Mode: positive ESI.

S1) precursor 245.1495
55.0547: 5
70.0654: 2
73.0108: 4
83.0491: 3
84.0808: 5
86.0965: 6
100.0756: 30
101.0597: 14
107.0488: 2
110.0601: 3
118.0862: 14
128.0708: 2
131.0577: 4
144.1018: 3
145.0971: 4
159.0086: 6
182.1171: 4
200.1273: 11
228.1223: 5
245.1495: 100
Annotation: Ion formula C11H21N2O4+; adduct and structure open. Likely class: Carboxylic acids and derivatives. Estimated probability 1.00. Retention 29 s.
Peak assignments: 245.1495 C11H21N2O4+ (precursor); 228.1223 C11H18NO4+ (NH3 lost); 200.1273 C10H18NO3+ (CH3NO lost); 182.1171 C10H16NO2+ (CH5NO2 lost); 145.0971 C6H13N2O2+ (C5H8O2 lost); 144.1018 C7H14NO2+ (C4H7NO2 lost); 128.0708 C6H10NO2+ (C5H11NO2 lost); 118.0862 C5H12NO2+ (C6H9NO2 lost); 110.0601 C6H8NO+ (C5H13NO3 lost); 107.0488 C7H7O+ (C4H14N2O3 lost); 101.0597 C5H9O2+ (C6H12N2O2 lost); 100.0756 C5H10NO+ (C6H11NO3 lost); 86.0965 C5H12N+ (C6H9NO4 lost); 84.0808 C5H10N+ (C6H11NO4 lost); 83.0491 C5H7O+ (C6H14N2O3 lost); 70.0654 C4H8N+ (C7H13NO4 lost); 55.0547 C4H7+ (C7H14N2O4 lost)

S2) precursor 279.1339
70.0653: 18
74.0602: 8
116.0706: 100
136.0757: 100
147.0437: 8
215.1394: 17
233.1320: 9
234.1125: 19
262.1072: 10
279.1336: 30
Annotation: Level 3: C14H18N2O4 | [M+H]+ | tyrosyl-proline or isomer | NC(Cc1ccc(O)cc1)C(=O)N1CCCC1C(=O)O. Class: Organic acids and derivatives > Carboxylic acids and derivatives. Retention 35 s.
Peak assignments: 279.1336 C14H19N2O4+ (precursor); 262.1072 C14H16NO4+ (NH3 lost); 234.1125 C13H16NO3+ (CH3NO lost); 147.0437 C9H7O2+ (C5H12N2O2 lost); 136.0757 C8H10NO+ (C6H9NO3 lost); 116.0706 C5H10NO2+ (C9H9NO2 lost); 70.0653 C4H8N+

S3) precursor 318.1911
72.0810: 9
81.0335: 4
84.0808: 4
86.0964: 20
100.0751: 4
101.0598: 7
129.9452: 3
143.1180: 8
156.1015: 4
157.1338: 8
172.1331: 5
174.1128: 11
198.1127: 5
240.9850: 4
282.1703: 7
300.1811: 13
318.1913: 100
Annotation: Tentative composition C15H28NO6+. Estimated probability 0.70. Retention 30 s.
Peak assignments: 318.1913 C15H28NO6+ (precursor); 300.1811 C15H26NO5+ (H2O lost); 282.1703 C15H24NO4+ (2 H2O lost); 198.1127 C10H16NO3+ (C5H12O3 lost); 174.1128 C8H16NO3+ (C7H12O3 lost); 172.1331 C9H18NO2+ (C6H10O4 lost); 156.1015 C8H14NO2+ (C7H14O4 lost); 101.0598 C5H9O2+; 100.0751 C5H10NO+; 86.0964 C5H12N+; 84.0808 C5H10N+; 81.0335 C5H5O+; 72.0810 C4H10N+

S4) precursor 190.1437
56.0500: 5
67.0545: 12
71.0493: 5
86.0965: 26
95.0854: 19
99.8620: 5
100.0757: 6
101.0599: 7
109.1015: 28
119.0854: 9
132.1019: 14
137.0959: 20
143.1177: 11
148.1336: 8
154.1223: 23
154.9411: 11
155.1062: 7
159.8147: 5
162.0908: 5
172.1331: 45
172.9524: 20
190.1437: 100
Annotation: Ion formula C9H20NO3+; adduct and structure open. Estimated probability 1.00. Retention 35 s.
Peak assignments: 190.1437 C9H20NO3+ (precursor); 172.1331 C9H18NO2+ (H2O lost); 155.1062 C9H15O2+ (H2O + NH3 lost); 154.1223 C9H16NO+ (2 H2O lost); 148.1336 C7H18NO2+ (C2H2O lost); 137.0959 C9H13O+ (2 H2O + NH3 lost); 132.1019 C6H14NO2+ (C3H6O lost); 119.0854 C9H11+ (H9NO3 lost); 109.1015 C8H13+ (CH7NO3 lost); 101.0599 C5H9O2+ (C4H11NO lost); 100.0757 C5H10NO+ (C4H10O2 lost); 95.0854 C7H11+ (C2H9NO3 lost); 86.0965 C5H12N+ (C4H8O3 lost); 71.0493 C4H7O+ (C5H13NO2 lost); 67.0545 C5H7+ (C4H13NO3 lost); 56.0500 C3H6N+ (C6H14O3 lost)

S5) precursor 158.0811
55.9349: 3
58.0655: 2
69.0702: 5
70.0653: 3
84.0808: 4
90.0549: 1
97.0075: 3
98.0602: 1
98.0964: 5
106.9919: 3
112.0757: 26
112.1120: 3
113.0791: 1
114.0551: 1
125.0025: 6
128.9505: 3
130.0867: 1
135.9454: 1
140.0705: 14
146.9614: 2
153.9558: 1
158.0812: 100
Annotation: Ion C7H12NO3+, likely [M+H]+ of C7H11NO3; structure open. Estimated probability 0.82. Retention 27 s.
Peak assignments: 158.0812 C7H12NO3+ (precursor); 140.0705 C7H10NO2+ (H2O lost); 130.0867 C6H12NO2+ (CO lost); 114.0551 C5H8NO2+ (C2H4O lost); 112.0757 C6H10NO+ (CH2O2 lost); 98.0602 C5H8NO+ (C2H4O2 lost); 90.0549 C3H8NO2+ (C4H4O lost); 84.0808 C5H10N+ (C2H2O3 lost); 70.0653 C4H8N+ (C3H4O3 lost); 69.0702 C5H9+ (C2H3NO3 lost); 58.0655 C3H8N+ (C4H4O3 lost)

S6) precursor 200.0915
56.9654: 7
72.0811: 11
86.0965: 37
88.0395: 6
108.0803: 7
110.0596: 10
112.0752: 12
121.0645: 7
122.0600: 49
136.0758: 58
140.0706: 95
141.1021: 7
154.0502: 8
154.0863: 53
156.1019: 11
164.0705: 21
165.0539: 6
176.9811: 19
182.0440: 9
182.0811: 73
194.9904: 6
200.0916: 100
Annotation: Ion formula C9H14NO4+; adduct and structure open. Estimated probability 1.00. Retention 31 s.
Peak assignments: 200.0916 C9H14NO4+ (precursor); 182.0811 C9H12NO3+ (H2O lost); 165.0539 C9H9O3+ (H2O + NH3 lost); 164.0705 C9H10NO2+ (2 H2O lost); 156.1019 C8H14NO2+ (CO2 lost); 154.0863 C8H12NO2+ (CH2O2 lost); 154.0502 C7H8NO3+ (C2H6O lost); 140.0706 C7H10NO2+ (C2H4O2 lost); 136.0758 C8H10NO+ (CH2O2 + H2O lost); 122.0600 C7H8NO+ (C2H6O3 lost); 121.0645 C8H9O+ (CH5NO3 lost); 112.0752 C6H10NO+ (C3H4O3 lost); 110.0596 C6H8NO+ (C3H6O3 lost); 108.0803 C7H10N+ (C2H4O4 lost); 88.0395 C3H6NO2+ (C6H8O2 lost); 86.0965 C5H12N+ (C4H2O4 lost); 72.0811 C4H10N+ (C5H4O4 lost)

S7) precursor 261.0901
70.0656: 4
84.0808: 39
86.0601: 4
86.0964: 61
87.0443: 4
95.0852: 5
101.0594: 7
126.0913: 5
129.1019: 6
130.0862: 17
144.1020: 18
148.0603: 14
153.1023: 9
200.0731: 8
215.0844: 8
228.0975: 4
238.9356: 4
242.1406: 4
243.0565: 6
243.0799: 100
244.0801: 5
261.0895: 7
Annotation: Ion C10H17N2O4S+, likely [M+H]+ of C10H16N2O4S; structure open. Likely class: Biotin and derivatives. Estimated probability 0.96. Retention 28 s.
Peak assignments: 261.0895 C10H17N2O4S+ (precursor); 243.0799 C10H15N2O3S+ (H2O lost); 215.0844 C9H15N2O2S+ (CH2O2 lost); 200.0731 C9H14NO2S+ (CH3NO2 lost); 153.1023 C8H13N2O+ (C2H4O3S lost); 148.0603 C5H10NO4+ (C5H7NS lost); 144.1020 C7H14NO2+ (C3H3NO2S lost); 130.0862 C6H12NO2+ (C4H5NO2S lost); 129.1019 C6H13N2O+ (C4H4O3S lost); 126.0913 C7H12NO+ (C3H5NO3S lost); 101.0594 C5H9O2+ (C5H8N2O2S lost); 95.0852 C7H11+ (C3H6N2O4S lost); 87.0443 C4H7O2+ (C6H10N2O2S lost); 86.0964 C5H12N+ (C5H5NO4S lost); 86.0601 C4H8NO+ (C6H9NO3S lost); 84.0808 C5H10N+ (C5H7NO4S lost); 70.0656 C4H8N+ (C6H9NO4S lost)
Ranked candidates for C10H16N2O4S [M+H]+: 50% Biotin sulfoxide, O=C(O)CCCCC1C2NC(=O)NC2C[S+]1[O-]; 4% O=C(O)CCCCC1SC(O)C2NC(=O)NC12; 3% O=C(O)CCCCC1SCC2(O)NC(=O)NC12; 3% O=C(O)CSCC(=O)NC1CCCCNC1=O; 40% something else

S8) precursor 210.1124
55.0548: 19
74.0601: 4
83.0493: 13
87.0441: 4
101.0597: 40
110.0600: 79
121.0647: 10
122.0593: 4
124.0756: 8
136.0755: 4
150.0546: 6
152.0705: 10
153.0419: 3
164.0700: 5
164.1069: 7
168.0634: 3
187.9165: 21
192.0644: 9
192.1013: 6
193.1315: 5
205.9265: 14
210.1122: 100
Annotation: Ion C11H16NO3+, likely [M+H]+ of C11H15NO3; structure open. Estimated probability 0.73. Retention 30 s.
Peak assignments: 210.1122 C11H16NO3+ (precursor); 192.1013 C11H14NO2+ (H2O lost); 164.1069 C10H14NO+ (CH2O2 lost); 164.0700 C9H10NO2+ (C2H6O lost); 152.0705 C8H10NO2+ (C3H6O lost); 150.0546 C8H8NO2+ (C3H8O lost); 136.0755 C8H10NO+ (C3H6O2 lost); 124.0756 C7H10NO+ (C4H6O2 lost); 122.0593 C7H8NO+ (C4H8O2 lost); 121.0647 C8H9O+ (C3H7NO2 lost); 110.0600 C6H8NO+ (C5H8O2 lost); 101.0597 C5H9O2+ (C6H7NO lost); 87.0441 C4H7O2+ (C7H9NO lost); 83.0493 C5H7O+ (C6H9NO2 lost); 74.0601 C3H8NO+ (C8H8O2 lost); 55.0548 C4H7+ (C7H9NO3 lost)

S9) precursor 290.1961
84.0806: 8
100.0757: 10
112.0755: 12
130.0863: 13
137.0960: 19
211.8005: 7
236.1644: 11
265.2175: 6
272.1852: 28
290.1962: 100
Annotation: Ion C14H28NO5+, likely [M+H]+ of C14H27NO5; structure open. Estimated probability 0.97. Retention 131 s.
Peak assignments: 290.1962 C14H28NO5+ (precursor); 272.1852 C14H26NO4+ (H2O lost); 236.1644 C14H22NO2+ (3 H2O lost); 137.0960 C9H13O+ (C5H15NO4 lost); 130.0863 C6H12NO2+ (C8H16O3 lost); 112.0755 C6H10NO+ (C8H18O4 lost); 100.0757 C5H10NO+ (C9H18O4 lost); 84.0806 C5H10N+

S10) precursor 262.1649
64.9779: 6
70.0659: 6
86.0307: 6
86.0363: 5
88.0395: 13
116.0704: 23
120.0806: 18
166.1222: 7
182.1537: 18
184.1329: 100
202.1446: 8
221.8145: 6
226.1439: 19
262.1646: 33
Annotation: Ion C12H24NO5+, likely [M+H]+ of C12H23NO5; structure open. Estimated probability 0.98. Retention 127 s.
Peak assignments: 262.1646 C12H24NO5+ (precursor); 226.1439 C12H20NO3+ (2 H2O lost); 202.1446 C10H20NO3+ (C2H4O2 lost); 184.1329 C10H18NO2+ (C2H6O3 lost); 182.1537 C11H20NO+ (CH4O4 lost); 166.1222 C10H16NO+ (C2H8O4 lost); 120.0806 C8H10N+ (C4H14O5 lost); 116.0704 C5H10NO2+ (C7H14O3 lost); 88.0395 C3H6NO2+ (C9H18O3 lost); 70.0659 C4H8N+ (C8H16O5 lost)

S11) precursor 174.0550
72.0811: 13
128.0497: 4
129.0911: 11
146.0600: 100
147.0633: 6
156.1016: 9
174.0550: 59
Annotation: Ion C10H8NO2+, likely [M+H]+ of C10H7NO2; structure open. Estimated probability 0.97. Retention 63 s.
Peak assignments: 174.0550 C10H8NO2+ (precursor); 146.0600 C9H8NO+ (CO lost); 128.0497 C9H6N+ (CH2O2 lost)
Ranked candidates for C10H7NO2 [M+H]+: 24% 2-quinolinecarboxylic acid, O=C(O)c1ccc2ccccc2n1; 76% something else

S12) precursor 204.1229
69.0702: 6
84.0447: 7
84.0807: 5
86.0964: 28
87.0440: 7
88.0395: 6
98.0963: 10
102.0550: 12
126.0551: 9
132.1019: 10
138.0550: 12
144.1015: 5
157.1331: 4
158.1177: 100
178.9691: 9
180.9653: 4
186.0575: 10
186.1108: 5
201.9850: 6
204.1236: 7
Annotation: Ion formula C9H18NO4+; adduct and structure open. Estimated probability 1.00. Retention 30 s.
Peak assignments: 204.1236 C9H18NO4+ (precursor); 158.1177 C8H16NO2+ (CH2O2 lost); 144.1015 C7H14NO2+ (C2H4O2 lost); 138.0550 C7H8NO2+ (C2H10O2 lost); 132.1019 C6H14NO2+ (C3H4O2 lost); 126.0551 C6H8NO2+ (C3H10O2 lost); 102.0550 C4H8NO2+ (C5H10O2 lost); 98.0963 C6H12N+ (C3H6O4 lost); 88.0395 C3H6NO2+ (C6H12O2 lost); 87.0440 C4H7O2+ (C5H11NO2 lost); 86.0964 C5H12N+ (C4H6O4 lost); 84.0807 C5H10N+ (C4H8O4 lost); 84.0447 C4H6NO+ (C5H12O3 lost); 69.0702 C5H9+ (C4H9NO4 lost)

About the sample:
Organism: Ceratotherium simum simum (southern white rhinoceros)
Acquired on: Q Exactive
Preparation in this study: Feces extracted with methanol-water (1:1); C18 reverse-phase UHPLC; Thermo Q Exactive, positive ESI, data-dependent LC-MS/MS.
Sex: female
Setting: zoo
Extract: methanol-water (1:1)
Latitude and longitude as deposited: 32.88 N, 117.23 W
Material: feces
Method: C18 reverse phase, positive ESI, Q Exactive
Health: healthy
Title: SD Zoo - Rhino fecal samples 2019
